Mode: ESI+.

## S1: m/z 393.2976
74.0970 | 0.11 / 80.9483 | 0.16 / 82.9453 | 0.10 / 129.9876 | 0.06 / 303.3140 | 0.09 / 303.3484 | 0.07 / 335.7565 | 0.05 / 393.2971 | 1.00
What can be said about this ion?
No annotation. Observed at 669 s.

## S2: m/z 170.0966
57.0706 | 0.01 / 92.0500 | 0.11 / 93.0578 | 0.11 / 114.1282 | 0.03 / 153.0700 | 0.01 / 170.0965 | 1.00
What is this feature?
The ion is C12H12N+. Class: Benzene and substituted derivatives. Observed at 669 s.
Peaks: 170.0965 = precursor; 153.0700 = C12H9+ (NH3 lost); 93.0578 = C6H7N+•; 92.0500 = C6H6N+ (C6H6 lost)

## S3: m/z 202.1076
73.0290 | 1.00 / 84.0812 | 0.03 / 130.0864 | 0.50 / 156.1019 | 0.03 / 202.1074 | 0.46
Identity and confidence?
The ion is C9H16NO4+. Class: Carboxylic acids and derivatives. Observed at 672 s.
Peaks: 202.1074 = precursor; 130.0864 = C6H12NO2+ (C3H4O2 lost); 73.0290 = C3H5O2+

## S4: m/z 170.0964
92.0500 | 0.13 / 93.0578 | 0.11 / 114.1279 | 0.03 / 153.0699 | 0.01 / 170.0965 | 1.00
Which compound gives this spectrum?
The ion is C12H12N+. Class: Benzene and substituted derivatives. Observed at 675 s.
Peaks: 170.0965 = precursor; 153.0699 = C12H9+ (NH3 lost); 93.0578 = C6H7N+•; 92.0500 = C6H6N+ (C6H6 lost)

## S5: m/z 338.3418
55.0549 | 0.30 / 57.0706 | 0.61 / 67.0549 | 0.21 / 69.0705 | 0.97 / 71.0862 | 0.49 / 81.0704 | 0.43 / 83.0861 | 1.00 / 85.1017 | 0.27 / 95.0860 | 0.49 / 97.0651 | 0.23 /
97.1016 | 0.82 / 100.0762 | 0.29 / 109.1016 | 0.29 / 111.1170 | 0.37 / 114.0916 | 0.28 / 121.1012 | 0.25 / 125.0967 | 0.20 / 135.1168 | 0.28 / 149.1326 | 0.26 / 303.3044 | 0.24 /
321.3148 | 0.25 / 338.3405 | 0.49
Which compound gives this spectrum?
Lipid FA 22:1 amide (C22H43NO, [M+H]+), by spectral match. The chain is known only by its carbons and double bonds. Compound class: fatty acid amide. Observed at 677 s.
Peaks: 338.3405 = precursor; 303.3044 = C22H39+ (H2O + NH3 lost); 149.1326 = C11H17+; 135.1168 = C10H15+; 125.0967 = C8H13O+; 121.1012 = C9H13+; 114.0916 = C6H12NO+; 111.1170 = C8H15+; 109.1016 = C8H13+; 100.0762 = C5H10NO+; 97.1016 = C7H13+; 97.0651 = C6H9O+; 95.0860 = C7H11+; 85.1017 = C6H13+; 83.0861 = C6H11+; 81.0704 = C6H9+; 71.0862 = C5H11+; 69.0705 = C5H9+; 67.0549 = C5H7+; 57.0706 = C4H9+; 55.0549 = C4H7+

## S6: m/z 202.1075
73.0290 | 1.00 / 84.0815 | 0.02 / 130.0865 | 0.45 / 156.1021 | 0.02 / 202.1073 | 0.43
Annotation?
The ion is C9H16NO4+. Observed at 678 s.
Peaks: 202.1073 = precursor; 130.0865 = C6H12NO2+ (C3H4O2 lost); 73.0290 = C3H5O2+

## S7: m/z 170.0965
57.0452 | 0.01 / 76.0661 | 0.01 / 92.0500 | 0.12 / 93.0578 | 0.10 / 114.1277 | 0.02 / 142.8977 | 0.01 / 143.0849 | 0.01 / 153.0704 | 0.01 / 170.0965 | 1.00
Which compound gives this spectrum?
The ion is C12H12N+. Observed at 681 s.
Peaks: 170.0965 = precursor; 153.0704 = C12H9+ (NH3 lost); 93.0578 = C6H7N+•; 92.0500 = C6H6N+ (C6H6 lost)

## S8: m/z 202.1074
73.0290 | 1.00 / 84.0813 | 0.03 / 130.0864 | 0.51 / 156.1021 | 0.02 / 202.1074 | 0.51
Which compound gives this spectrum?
The ion is C9H16NO4+. Class: Carboxylic acids and derivatives. Observed at 686 s.
Peaks: 202.1074 = precursor; 130.0864 = C6H12NO2+ (C3H4O2 lost); 73.0290 = C3H5O2+

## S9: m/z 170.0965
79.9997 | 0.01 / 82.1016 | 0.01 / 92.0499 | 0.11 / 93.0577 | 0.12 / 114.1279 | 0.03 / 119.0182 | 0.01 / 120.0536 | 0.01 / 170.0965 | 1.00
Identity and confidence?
The ion is C12H12N+. Class: Benzene and substituted derivatives. Observed at 688 s.
Peaks: 170.0965 = precursor; 93.0577 = C6H7N+•; 92.0499 = C6H6N+ (C6H6 lost)

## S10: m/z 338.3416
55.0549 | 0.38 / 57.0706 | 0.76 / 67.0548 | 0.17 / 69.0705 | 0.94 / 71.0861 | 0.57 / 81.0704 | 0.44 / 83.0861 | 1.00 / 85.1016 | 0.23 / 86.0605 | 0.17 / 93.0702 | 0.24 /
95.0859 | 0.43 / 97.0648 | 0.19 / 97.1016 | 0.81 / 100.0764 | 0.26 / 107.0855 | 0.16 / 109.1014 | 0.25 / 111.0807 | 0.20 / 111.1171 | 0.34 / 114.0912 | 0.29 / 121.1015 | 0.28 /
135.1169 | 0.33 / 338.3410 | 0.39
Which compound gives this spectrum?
C22H43NO, seen as [M+H]+: FA 22:1 amide. The chain is known only by its carbons and double bonds. Belongs to fatty acid amide. Observed at 688 s.
Peaks: 338.3410 = precursor; 135.1169 = C10H15+; 121.1015 = C9H13+; 114.0912 = C6H12NO+; 111.1171 = C8H15+; 111.0807 = C7H11O+; 109.1014 = C8H13+; 107.0855 = C8H11+; 100.0764 = C5H10NO+; 97.1016 = C7H13+; 97.0648 = C6H9O+; 95.0859 = C7H11+; 93.0702 = C7H9+; 86.0605 = C4H8NO+; 85.1016 = C6H13+; 83.0861 = C6H11+; 81.0704 = C6H9+; 71.0861 = C5H11+; 69.0705 = C5H9+; 67.0548 = C5H7+; 57.0706 = C4H9+; 55.0549 = C4H7+

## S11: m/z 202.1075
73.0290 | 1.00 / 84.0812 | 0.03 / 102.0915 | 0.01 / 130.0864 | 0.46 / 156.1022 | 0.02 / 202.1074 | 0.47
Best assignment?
The ion is C9H16NO4+. Class: Carboxylic acids and derivatives. Observed at 691 s.
Peaks: 202.1074 = precursor; 130.0864 = C6H12NO2+ (C3H4O2 lost); 73.0290 = C3H5O2+

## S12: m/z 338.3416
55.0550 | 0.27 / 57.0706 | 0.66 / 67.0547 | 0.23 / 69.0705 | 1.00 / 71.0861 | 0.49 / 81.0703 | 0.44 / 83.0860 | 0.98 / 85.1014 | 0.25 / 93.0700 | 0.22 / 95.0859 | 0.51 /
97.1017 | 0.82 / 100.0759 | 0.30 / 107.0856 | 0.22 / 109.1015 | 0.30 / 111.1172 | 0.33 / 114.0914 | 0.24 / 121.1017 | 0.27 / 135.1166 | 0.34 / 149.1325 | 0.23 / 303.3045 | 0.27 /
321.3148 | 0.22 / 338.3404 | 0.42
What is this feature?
Lipid FA 22:1 amide (C22H43NO, [M+H]+), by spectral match. Observed at 693 s.
Peaks: 338.3404 = precursor; 303.3045 = C22H39+ (H2O + NH3 lost); 149.1325 = C11H17+; 135.1166 = C10H15+; 121.1017 = C9H13+; 114.0914 = C6H12NO+; 111.1172 = C8H15+; 109.1015 = C8H13+; 107.0856 = C8H11+; 100.0759 = C5H10NO+; 97.1017 = C7H13+; 95.0859 = C7H11+; 93.0700 = C7H9+; 85.1014 = C6H13+; 83.0860 = C6H11+; 81.0703 = C6H9+; 71.0861 = C5H11+; 69.0705 = C5H9+; 67.0547 = C5H7+; 57.0706 = C4H9+; 55.0550 = C4H7+

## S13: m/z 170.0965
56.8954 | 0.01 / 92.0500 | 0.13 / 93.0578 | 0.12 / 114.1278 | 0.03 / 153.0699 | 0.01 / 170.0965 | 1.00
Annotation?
The ion is C12H12N+. Class: Benzene and substituted derivatives. Observed at 694 s.
Peaks: 170.0965 = precursor; 153.0699 = C12H9+ (NH3 lost); 93.0578 = C6H7N+•; 92.0500 = C6H6N+ (C6H6 lost)

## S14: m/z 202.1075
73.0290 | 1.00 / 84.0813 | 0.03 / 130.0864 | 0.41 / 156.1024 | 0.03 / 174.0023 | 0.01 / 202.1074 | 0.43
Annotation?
The ion is C9H16NO4+. Observed at 697 s.
Peaks: 202.1074 = precursor; 130.0864 = C6H12NO2+ (C3H4O2 lost); 73.0290 = C3H5O2+

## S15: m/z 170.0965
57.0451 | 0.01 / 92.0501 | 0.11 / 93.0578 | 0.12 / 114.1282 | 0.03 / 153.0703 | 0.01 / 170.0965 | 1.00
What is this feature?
The ion is C12H12N+. Class: Benzene and substituted derivatives. Observed at 700 s.
Peaks: 170.0965 = precursor; 153.0703 = C12H9+ (NH3 lost); 93.0578 = C6H7N+•; 92.0501 = C6H6N+ (C6H6 lost)

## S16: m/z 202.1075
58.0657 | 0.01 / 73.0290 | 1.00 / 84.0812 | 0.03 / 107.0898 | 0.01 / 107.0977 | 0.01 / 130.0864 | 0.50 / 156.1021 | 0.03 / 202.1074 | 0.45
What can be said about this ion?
The ion is C9H16NO4+. Class: Carboxylic acids and derivatives. Observed at 702 s.
Peaks: 202.1074 = precursor; 130.0864 = C6H12NO2+ (C3H4O2 lost); 73.0290 = C3H5O2+

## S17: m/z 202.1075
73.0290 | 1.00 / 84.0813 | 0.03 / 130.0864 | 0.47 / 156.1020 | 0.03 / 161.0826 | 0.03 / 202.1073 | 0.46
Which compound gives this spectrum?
The ion is C9H16NO4+. Class: Carboxylic acids and derivatives. Observed at 708 s.
Peaks: 202.1073 = precursor; 130.0864 = C6H12NO2+ (C3H4O2 lost); 73.0290 = C3H5O2+

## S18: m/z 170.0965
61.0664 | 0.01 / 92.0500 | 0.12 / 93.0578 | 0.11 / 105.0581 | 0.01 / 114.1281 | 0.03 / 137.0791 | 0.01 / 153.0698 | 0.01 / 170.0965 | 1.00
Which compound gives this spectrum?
The ion is C12H12N+. Class: Benzene and substituted derivatives. Observed at 708 s.
Peaks: 170.0965 = precursor; 153.0698 = C12H9+ (NH3 lost); 93.0578 = C6H7N+•; 92.0500 = C6H6N+ (C6H6 lost)

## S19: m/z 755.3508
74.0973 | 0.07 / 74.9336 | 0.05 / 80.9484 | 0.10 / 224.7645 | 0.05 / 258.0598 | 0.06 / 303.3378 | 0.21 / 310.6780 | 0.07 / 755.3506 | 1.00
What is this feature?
No confident match or formula. Observed at 712 s.

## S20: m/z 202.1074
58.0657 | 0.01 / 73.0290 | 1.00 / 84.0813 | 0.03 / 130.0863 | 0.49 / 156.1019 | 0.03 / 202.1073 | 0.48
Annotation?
The ion is C9H16NO4+. Observed at 714 s.
Peaks: 202.1073 = precursor; 130.0863 = C6H12NO2+ (C3H4O2 lost); 73.0290 = C3H5O2+

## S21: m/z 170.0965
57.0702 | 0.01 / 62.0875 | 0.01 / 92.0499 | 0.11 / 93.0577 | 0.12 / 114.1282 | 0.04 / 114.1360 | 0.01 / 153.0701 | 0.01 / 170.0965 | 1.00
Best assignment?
The ion is C12H12N+. Class: Benzene and substituted derivatives. Observed at 714 s.
Peaks: 170.0965 = precursor; 153.0701 = C12H9+ (NH3 lost); 93.0577 = C6H7N+•; 92.0499 = C6H6N+ (C6H6 lost)

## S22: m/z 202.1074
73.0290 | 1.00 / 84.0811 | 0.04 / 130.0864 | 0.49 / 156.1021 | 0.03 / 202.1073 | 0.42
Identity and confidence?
The ion is C9H16NO4+. Class: Carboxylic acids and derivatives. Observed at 720 s.
Peaks: 202.1073 = precursor; 130.0864 = C6H12NO2+ (C3H4O2 lost); 73.0290 = C3H5O2+

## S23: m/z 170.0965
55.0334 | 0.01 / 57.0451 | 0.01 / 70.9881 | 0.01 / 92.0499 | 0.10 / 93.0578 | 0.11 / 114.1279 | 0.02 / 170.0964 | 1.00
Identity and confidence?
The ion is C12H12N+. Class: Benzene and substituted derivatives. Observed at 720 s.
Peaks: 170.0964 = precursor; 93.0578 = C6H7N+•; 92.0499 = C6H6N+ (C6H6 lost)

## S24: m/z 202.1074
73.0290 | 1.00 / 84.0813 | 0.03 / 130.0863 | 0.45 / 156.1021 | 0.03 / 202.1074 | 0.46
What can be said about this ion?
The ion is C9H16NO4+. Class: Carboxylic acids and derivatives. Observed at 726 s.
Peaks: 202.1074 = precursor; 130.0863 = C6H12NO2+ (C3H4O2 lost); 73.0290 = C3H5O2+

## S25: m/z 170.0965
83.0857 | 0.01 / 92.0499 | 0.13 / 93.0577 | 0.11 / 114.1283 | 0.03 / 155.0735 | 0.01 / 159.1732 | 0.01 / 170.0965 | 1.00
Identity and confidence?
The ion is C12H12N+. Class: Benzene and substituted derivatives. Observed at 726 s.
Peaks: 170.0965 = precursor; 93.0577 = C6H7N+•; 92.0499 = C6H6N+ (C6H6 lost)

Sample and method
MS platform: Q Exactive HF
Preparation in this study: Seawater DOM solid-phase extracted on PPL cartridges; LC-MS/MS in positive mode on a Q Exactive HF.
This injection: run type: pooled QC; method: LC-MS/MS positive mode, Q Exactive HF
Project: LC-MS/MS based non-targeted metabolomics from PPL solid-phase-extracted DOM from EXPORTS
